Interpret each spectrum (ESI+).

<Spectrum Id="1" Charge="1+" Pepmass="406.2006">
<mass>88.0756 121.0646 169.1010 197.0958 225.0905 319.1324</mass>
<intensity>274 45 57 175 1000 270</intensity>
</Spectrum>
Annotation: Ion C25H28NO4+, likely [M+H]+ of C25H27NO4; structure open. Eluted at 355 s.
Peaks: 88.0756: C4H10NO+; 121.0646: C8H9O+; 169.1010: C13H13+; 197.0958: C14H13O+; 225.0905: C15H13O2+; 319.1324: C21H19O3+ loss of C4H9NO

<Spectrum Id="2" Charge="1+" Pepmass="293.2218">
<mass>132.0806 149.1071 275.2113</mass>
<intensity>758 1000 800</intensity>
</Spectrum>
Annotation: Ion C17H29N2O2+, likely [M+H]+ of C17H28N2O2; structure open. Eluted at 357 s.
Structure candidates for C17H28N2O2 [M+H]+, most likely first: CCCCCCCC(=O)NCCCC(O)c1cccnc1 (in silico) (0.20); something else (0.80)
Peaks: 132.0806: C9H10N+; 149.1071: C9H13N2+; 275.2113: C17H27N2O+ loss of H2O

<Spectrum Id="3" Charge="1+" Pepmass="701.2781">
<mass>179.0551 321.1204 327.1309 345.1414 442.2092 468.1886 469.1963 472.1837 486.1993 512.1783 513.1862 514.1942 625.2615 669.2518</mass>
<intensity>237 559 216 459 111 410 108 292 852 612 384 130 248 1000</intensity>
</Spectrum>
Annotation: Ion C35H42N4NaO10+, likely [M+Na]+ of C35H42N4O10; structure open. Likely class: Tetrapyrroles and derivatives. Eluted at 360 s.
Structure candidates for C35H42N4O10 [M+Na]+, most likely first: Hv-NCC-1, COC(=O)C1C(=O)c2c([nH]c(Cc3[nH]c(C=O)c(C)c3CCO)c2C)C1c1[nH]c(CC2NC(=O)C(C(O)CO)=C2C)c(C)c1CCC(=O)O (0.40); something else (0.60)
Peaks: 179.0551: C6H11O6+; 321.1204: C17H18N2NaO3+; 327.1309: C16H20N2NaO4+; 345.1414: C16H22N2NaO5+; 442.2092: C25H29N3NaO3+; 468.1886: C26H27N3NaO4+; 469.1963: C25H29N2O7+; 472.1837: C25H27N3NaO5+; 486.1993: C26H29N3NaO5+; 512.1783: C27H27N3NaO6+; 514.1942: C27H29N3NaO6+; 625.2615: C33H38N4NaO7+ loss of C2H4O3; 669.2518: C34H38N4NaO9+ loss of CH4O

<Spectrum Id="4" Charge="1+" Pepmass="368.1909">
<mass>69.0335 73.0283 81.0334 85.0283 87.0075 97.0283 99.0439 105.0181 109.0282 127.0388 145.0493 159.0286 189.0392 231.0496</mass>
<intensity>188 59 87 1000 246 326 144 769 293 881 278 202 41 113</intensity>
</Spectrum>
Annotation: Ion C15H30NO9+, likely [M+NH4]+ of C15H26O9; structure open. Likely class: Fatty Acyls. Eluted at 368 s.
Structure candidates for C15H26O9 [M+NH4]+, most likely first: CCCCCCOC1OC(COC(=O)CC(=O)O)C(O)C(O)C1O (in silico) (0.18); something else (0.82)
Peaks: 69.0335: C4H5O+; 73.0283: C3H5O2+; 81.0334: C5H5O+; 85.0283: C4H5O2+; 87.0075: C3H3O3+; 97.0283: C5H5O2+; 99.0439: C5H7O2+; 105.0181: C3H5O4+; 109.0282: C6H5O2+; 127.0388: C6H7O3+; 145.0493: C6H9O4+; 159.0286: C6H7O5+; 189.0392: C7H9O6+

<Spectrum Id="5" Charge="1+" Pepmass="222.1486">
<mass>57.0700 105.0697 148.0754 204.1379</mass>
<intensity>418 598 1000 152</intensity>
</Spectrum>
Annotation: Composition C13H20NO2+; not identified further. Eluted at 377 s.
Peaks: 57.0700: C4H9+; 105.0697: C8H9+; 148.0754: C9H10NO+ loss of C4H10O; 204.1379: C13H18NO+ loss of H2O

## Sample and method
Species: Nicotiana benthamiana
Acquired on: Q Exactive
Sample metadata: genotype: transient expression of PmSPS1, KOMT1 and CYP719A26
Title: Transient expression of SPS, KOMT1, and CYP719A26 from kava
